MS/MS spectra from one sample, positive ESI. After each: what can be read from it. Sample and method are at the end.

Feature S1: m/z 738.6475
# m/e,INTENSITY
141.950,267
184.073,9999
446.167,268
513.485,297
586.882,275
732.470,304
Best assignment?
No annotation. Observed at 43.0 min.

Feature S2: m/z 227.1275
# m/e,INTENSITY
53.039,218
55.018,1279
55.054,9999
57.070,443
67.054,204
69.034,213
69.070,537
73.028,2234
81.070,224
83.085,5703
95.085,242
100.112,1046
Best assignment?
C12H19O4+; most likely C12H18O4 as [M+H]+. No structure assigned. Estimated probability 0.98. Observed at 43.2 min.
Candidates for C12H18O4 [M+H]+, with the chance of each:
  1,6-Bis(acryloyloxy)hexane, C=CC(=O)OCCCCCCOC(=O)C=C: 48%
  (3-methyl-5-prop-2-enoyloxypentyl) prop-2-enoate, C=CC(=O)OCCC(C)CCOC(=O)C=C: 7%
  2-prop-2-enoyloxyhexyl prop-2-enoate, C=CC(=O)OCC(CCCC)OC(=O)C=C: 4%
  5-prop-2-enoyloxyhexyl prop-2-enoate, C=CC(=O)OCCCCC(C)OC(=O)C=C: 4%
  something else: 37%
Peak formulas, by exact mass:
  83.085: C6H11+ (loss of C6H8O4)
  73.028: C3H5O2+ (loss of C9H14O2)
  69.070: C5H9+ (loss of C7H10O4)
  57.070: C4H9+ (loss of C8H10O4)
  55.054: C4H7+ (loss of C8H12O4)
  55.018: C3H3O+ (loss of C9H16O3)

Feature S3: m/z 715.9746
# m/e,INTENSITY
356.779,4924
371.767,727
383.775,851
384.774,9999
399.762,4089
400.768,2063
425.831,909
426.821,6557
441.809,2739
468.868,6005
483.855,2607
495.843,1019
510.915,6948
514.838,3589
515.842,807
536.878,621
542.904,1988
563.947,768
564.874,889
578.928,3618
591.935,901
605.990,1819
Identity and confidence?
Unknown. Observed at 43.4 min.

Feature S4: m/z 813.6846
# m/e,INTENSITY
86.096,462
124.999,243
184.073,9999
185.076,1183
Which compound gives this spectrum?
Level 3: SM 42:2;O2 | C47H93N2O6P | [M+H]+. Observed at 43.2 min.
Peak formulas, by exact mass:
  184.073: C5H15NO4P+
  86.096: C5H12N+

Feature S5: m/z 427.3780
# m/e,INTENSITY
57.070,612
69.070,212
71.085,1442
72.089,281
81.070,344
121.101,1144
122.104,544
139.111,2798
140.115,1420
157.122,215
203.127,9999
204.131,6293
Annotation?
C26H51O4+; most likely C26H50O4 as [M+H]+. No structure assigned. Class: Fatty Acyls. Estimated probability 0.99. Observed at 43.3 min.
Candidates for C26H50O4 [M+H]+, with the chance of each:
  bis (2ethylhexyl) sebacate, CCCCC(CC)COC(=O)CCCCCCCCC(=O)OCC(CC)CCCC: 30%
  Dioctyl sebacate, CCCCCCCCOC(=O)CCCCCCCCC(=O)OCCCCCCCC: 18%
  bis(6-methylheptyl) decanedioate, CC(C)CCCCCOC(=O)CCCCCCCCC(=O)OCCCCCC(C)C: 5%
  bis(2-ethylhexyl) 2-ethyloctanedioate, CCCCC(CC)COC(=O)CCCCCC(CC)C(=O)OCC(CC)CCCC: 4%
  something else: 43%
Peak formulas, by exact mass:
  203.127: C10H19O4+
  139.111: C9H15O+
  121.101: C9H13+
  71.085: C5H11+
  57.070: C4H9+

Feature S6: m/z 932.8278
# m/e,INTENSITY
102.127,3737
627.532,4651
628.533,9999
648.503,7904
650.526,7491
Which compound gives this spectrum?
No confident match or formula. Observed at 43.3 min.

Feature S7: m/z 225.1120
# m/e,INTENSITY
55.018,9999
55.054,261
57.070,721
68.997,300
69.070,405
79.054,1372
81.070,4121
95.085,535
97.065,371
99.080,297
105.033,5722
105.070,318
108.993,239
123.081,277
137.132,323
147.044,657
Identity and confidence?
The ion is C12H17O4+. Estimated probability 0.99. Observed at 43.1 min.
Peak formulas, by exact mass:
  147.044: C9H7O2+ (loss of C3H10O2)
  105.033: C7H5O+ (loss of C5H12O3)
  95.085: C7H11+ (loss of C5H6O4)
  81.070: C6H9+ (loss of C6H8O4)
  79.054: C6H7+ (loss of C6H10O4)
  69.070: C5H9+ (loss of C7H8O4)
  57.070: C4H9+ (loss of C8H8O4)
  55.018: C3H3O+ (loss of C9H14O3)

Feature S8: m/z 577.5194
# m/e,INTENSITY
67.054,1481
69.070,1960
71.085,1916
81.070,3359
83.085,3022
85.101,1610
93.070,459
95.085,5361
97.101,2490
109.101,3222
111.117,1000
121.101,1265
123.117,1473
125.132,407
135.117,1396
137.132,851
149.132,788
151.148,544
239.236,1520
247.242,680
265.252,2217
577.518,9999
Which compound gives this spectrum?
The ion is C37H69O4+. Class: Glycerolipids. Estimated probability 1.00. Observed at 43.3 min.
Peak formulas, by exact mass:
  577.518: precursor
  265.252: C18H33O+
  247.242: C18H31+
  239.236: C16H31O+
  151.148: C11H19+
  149.132: C11H17+
  137.132: C10H17+
  135.117: C10H15+
  125.132: C9H17+
  123.117: C9H15+
  121.101: C9H13+
  111.117: C8H15+
  109.101: C8H13+
  97.101: C7H13+
  95.085: C7H11+
  93.070: C7H9+
  85.101: C6H13+
  83.085: C6H11+
  81.070: C6H9+
  71.085: C5H11+
  69.070: C5H9+
  67.054: C5H7+

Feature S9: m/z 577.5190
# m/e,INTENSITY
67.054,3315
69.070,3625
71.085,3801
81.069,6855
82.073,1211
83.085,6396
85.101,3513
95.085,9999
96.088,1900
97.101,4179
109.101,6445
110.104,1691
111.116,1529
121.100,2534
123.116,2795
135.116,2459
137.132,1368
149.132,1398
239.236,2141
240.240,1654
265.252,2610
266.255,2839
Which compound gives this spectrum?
The ion is C37H69O4+. Class: Glycerolipids. Estimated probability 1.00. Observed at 43.3 min.
Peak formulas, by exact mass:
  265.252: C18H33O+
  239.236: C16H31O+
  149.132: C11H17+
  137.132: C10H17+
  135.116: C10H15+
  123.116: C9H15+
  121.100: C9H13+
  111.116: C8H15+
  109.101: C8H13+
  97.101: C7H13+
  95.085: C7H11+
  85.101: C6H13+
  83.085: C6H11+
  81.069: C6H9+
  71.085: C5H11+
  69.070: C5H9+
  67.054: C5H7+

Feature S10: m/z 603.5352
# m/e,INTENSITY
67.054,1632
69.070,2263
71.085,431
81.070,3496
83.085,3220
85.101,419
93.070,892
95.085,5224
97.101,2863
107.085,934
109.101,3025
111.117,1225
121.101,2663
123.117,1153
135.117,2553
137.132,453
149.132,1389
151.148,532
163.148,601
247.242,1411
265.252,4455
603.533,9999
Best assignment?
The ion is C39H71O4+. Class: Glycerolipids. Estimated probability 1.00. Observed at 43.3 min.
Peak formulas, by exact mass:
  603.533: precursor
  265.252: C18H33O+
  247.242: C18H31+
  163.148: C12H19+
  151.148: C11H19+
  149.132: C11H17+
  137.132: C10H17+
  135.117: C10H15+
  123.117: C9H15+
  121.101: C9H13+
  111.117: C8H15+
  109.101: C8H13+
  107.085: C8H11+
  97.101: C7H13+
  95.085: C7H11+
  93.070: C7H9+
  85.101: C6H13+
  83.085: C6H11+
  81.070: C6H9+
  71.085: C5H11+
  69.070: C5H9+
  67.054: C5H7+

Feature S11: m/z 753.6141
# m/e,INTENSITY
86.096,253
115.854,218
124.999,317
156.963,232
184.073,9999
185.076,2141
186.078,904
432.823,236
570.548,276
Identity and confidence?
Not annotated. Observed at 43.1 min.

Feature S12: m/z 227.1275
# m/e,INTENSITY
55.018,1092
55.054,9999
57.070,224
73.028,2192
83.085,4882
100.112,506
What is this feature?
C12H19O4+; most likely C12H18O4 as [M+H]+. No structure assigned. Estimated probability 0.99. Observed at 43.4 min.
Candidates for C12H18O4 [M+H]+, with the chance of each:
  1,6-Bis(acryloyloxy)hexane, C=CC(=O)OCCCCCCOC(=O)C=C: 49%
  (3-methyl-5-prop-2-enoyloxypentyl) prop-2-enoate, C=CC(=O)OCCC(C)CCOC(=O)C=C: 7%
  2-prop-2-enoyloxyhexyl prop-2-enoate, C=CC(=O)OCC(CCCC)OC(=O)C=C: 4%
  5-prop-2-enoyloxyhexyl prop-2-enoate, C=CC(=O)OCCCCC(C)OC(=O)C=C: 4%
  something else: 36%
Peak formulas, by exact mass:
  83.085: C6H11+ (loss of C6H8O4)
  73.028: C3H5O2+ (loss of C9H14O2)
  55.054: C4H7+ (loss of C8H12O4)
  55.018: C3H3O+ (loss of C9H16O3)

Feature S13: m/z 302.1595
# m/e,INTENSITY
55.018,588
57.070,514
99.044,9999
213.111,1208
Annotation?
C14H24NO6+; most likely C14H20O6 as [M+NH4]+. No structure assigned. Estimated probability 0.97. Observed at 43.2 min.
Peak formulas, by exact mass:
  213.111: C11H17O4+ (loss of C3H7NO2)
  99.044: C5H7O2+
  57.070: C4H9+
  55.018: C3H3O+

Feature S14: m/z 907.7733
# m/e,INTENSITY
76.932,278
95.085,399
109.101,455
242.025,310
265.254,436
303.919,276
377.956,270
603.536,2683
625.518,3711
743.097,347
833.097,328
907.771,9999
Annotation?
C57H104NaO6+; most likely C57H104O6 as [M+Na]+. No structure assigned. Estimated probability 0.93. Observed at 43.3 min.
Peak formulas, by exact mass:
  907.771: precursor
  625.518: C41H69O4+
  109.101: C8H13+
  95.085: C7H11+

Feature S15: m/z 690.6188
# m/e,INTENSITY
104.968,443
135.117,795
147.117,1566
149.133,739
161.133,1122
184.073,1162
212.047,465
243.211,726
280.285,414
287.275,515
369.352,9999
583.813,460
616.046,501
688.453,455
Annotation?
Lipid: CE 20:4 (C47H76O2, [M+NH4]+). Observed at 43.1 min.
Peak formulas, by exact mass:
  243.211: C18H27+
  161.133: C12H17+
  149.133: C11H17+
  147.117: C11H15+
  135.117: C10H15+

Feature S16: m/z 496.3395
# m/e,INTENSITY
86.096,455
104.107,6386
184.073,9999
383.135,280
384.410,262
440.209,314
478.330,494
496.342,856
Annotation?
LPC 16:0, C24H50NO7P, [M+H]+; lysophosphatidylcholine by its class-specific fragments. Observed at 43.4 min.
Peak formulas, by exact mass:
  496.342: precursor
  184.073: C5H15NO4P+
  104.107: C5H14NO+
  86.096: C5H12N+

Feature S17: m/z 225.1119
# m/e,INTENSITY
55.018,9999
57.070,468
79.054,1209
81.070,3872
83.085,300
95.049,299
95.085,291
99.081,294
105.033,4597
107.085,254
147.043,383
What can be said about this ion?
The ion is C12H17O4+. Estimated probability 0.99. Observed at 43.3 min.
Peak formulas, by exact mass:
  105.033: C7H5O+ (loss of C5H12O3)
  81.070: C6H9+ (loss of C6H8O4)
  79.054: C6H7+ (loss of C6H10O4)
  57.070: C4H9+ (loss of C8H8O4)
  55.018: C3H3O+ (loss of C9H14O3)

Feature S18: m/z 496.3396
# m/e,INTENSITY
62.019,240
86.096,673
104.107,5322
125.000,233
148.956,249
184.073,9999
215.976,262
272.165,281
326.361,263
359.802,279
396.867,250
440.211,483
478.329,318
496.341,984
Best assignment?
Fragments are those of a lysophosphatidylcholine. Mass fits LPC 16:0, C24H50NO7P, as [M+H]+. The spectrum gives chain length, not branching or attachment site. Observed at 43.0 min.
Peak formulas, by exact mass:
  496.341: precursor
  184.073: C5H15NO4P+
  104.107: C5H14NO+
  86.096: C5H12N+

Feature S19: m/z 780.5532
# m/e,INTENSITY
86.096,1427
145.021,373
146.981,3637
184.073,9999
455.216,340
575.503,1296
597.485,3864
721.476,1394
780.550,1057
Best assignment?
The ion is C42H80NNaO8P+. Estimated probability 0.99. Observed at 43.1 min.
Peak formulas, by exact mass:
  780.550: precursor
  721.476: C39H71NaO8P+ (loss of C3H9N)
  575.503: C37H67O4+
  146.981: C2H5NaO4P+
  86.096: C5H12N+

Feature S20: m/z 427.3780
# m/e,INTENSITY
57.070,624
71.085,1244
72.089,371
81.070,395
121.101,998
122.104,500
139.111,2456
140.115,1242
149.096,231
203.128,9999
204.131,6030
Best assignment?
C26H51O4+; most likely C26H50O4 as [M+H]+. No structure assigned. Class: Fatty Acyls. Estimated probability 0.99. Observed at 43.1 min.
Candidates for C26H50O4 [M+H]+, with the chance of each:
  bis (2ethylhexyl) sebacate, CCCCC(CC)COC(=O)CCCCCCCCC(=O)OCC(CC)CCCC: 30%
  Dioctyl sebacate, CCCCCCCCOC(=O)CCCCCCCCC(=O)OCCCCCCCC: 18%
  bis(6-methylheptyl) decanedioate, CC(C)CCCCCOC(=O)CCCCCCCCC(=O)OCCCCCC(C)C: 5%
  bis(2-ethylhexyl) 2-ethyloctanedioate, CCCCC(CC)COC(=O)CCCCCC(CC)C(=O)OCC(CC)CCCC: 4%
  something else: 43%
Peak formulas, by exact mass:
  203.128: C10H19O4+
  139.111: C9H15O+
  121.101: C9H13+
  71.085: C5H11+
  57.070: C4H9+

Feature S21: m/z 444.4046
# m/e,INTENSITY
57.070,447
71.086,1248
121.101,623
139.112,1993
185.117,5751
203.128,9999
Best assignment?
The ion is C26H54NO4+. Estimated probability 1.00. Observed at 43.4 min.
Peak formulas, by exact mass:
  203.128: C10H19O4+
  185.117: C10H17O3+
  139.112: C9H15O+
  121.101: C9H13+
  71.086: C5H11+
  57.070: C4H9+

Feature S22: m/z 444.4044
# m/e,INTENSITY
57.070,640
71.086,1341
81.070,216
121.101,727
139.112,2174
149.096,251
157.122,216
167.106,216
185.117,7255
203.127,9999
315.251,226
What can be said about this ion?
The ion is C26H54NO4+. Class: Fatty Acyls. Estimated probability 1.00. Observed at 43.2 min.
Peak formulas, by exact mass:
  203.127: C10H19O4+
  185.117: C10H17O3+
  139.112: C9H15O+
  121.101: C9H13+
  71.086: C5H11+
  57.070: C4H9+

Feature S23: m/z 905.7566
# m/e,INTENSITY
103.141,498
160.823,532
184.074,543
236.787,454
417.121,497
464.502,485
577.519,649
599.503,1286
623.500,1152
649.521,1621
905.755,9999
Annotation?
Unassigned. Observed at 43.0 min.

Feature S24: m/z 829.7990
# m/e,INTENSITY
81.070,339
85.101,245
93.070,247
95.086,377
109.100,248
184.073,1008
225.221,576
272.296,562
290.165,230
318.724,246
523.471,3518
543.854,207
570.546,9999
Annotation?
Unassigned. Observed at 43.1 min.

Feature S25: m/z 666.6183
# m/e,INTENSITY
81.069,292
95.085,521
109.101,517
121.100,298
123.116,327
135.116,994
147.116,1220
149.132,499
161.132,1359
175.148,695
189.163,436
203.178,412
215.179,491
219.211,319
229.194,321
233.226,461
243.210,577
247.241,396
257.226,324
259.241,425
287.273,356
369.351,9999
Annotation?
[M+NH4]+ of CE 18:2, C45H76O2 (rule-based lipid annotation). Observed at 43.4 min.
Peak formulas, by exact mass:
  369.351: C27H45+
  259.241: C19H31+
  243.210: C18H27+
  233.226: C17H29+
  215.179: C16H23+
  203.178: C15H23+
  189.163: C14H21+
  175.148: C13H19+
  161.132: C12H17+
  149.132: C11H17+
  147.116: C11H15+
  135.116: C10H15+
  109.101: C8H13+
  95.085: C7H11+

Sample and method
Sample origin: Homo sapiens
Acquired on: Orbitrap Eclipse
Study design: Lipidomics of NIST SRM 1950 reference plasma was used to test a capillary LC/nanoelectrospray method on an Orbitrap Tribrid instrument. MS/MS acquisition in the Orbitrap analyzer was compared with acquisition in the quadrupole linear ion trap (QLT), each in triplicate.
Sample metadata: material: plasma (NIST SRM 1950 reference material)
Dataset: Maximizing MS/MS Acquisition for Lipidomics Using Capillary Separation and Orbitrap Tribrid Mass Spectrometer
Keywords: lipidomics, nanoLC, tribrid instrument
